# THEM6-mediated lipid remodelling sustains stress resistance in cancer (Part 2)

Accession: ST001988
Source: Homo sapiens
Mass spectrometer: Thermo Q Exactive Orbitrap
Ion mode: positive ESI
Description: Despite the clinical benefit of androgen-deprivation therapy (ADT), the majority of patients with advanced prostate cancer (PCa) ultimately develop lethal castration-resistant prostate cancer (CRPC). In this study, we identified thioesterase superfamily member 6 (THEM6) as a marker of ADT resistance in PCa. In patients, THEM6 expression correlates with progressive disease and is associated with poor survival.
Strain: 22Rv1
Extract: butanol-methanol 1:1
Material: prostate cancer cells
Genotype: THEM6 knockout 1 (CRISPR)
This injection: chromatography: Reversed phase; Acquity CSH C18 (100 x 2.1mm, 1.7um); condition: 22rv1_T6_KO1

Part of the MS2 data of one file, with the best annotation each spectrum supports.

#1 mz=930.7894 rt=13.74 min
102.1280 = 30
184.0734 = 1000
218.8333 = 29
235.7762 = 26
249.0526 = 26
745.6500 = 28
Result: PC 46:0, C54H108NO8P, [M+H]+; phosphatidylcholine by its class-specific fragments.

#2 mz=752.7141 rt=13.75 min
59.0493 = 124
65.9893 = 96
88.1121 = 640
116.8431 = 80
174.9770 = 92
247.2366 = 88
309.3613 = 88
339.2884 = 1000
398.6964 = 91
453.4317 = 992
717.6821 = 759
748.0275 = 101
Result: Fragment formulas: 453.4317 C29H57O3+, 339.2884 C21H39O3+, 59.0493 C3H7O+. Composition C47H94NO5+; not identified further. Class: Glycerolipids.

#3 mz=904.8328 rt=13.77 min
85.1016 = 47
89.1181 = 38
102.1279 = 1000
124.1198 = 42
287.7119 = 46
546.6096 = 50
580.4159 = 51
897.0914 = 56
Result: Composition C57H110NO6+; not identified further.
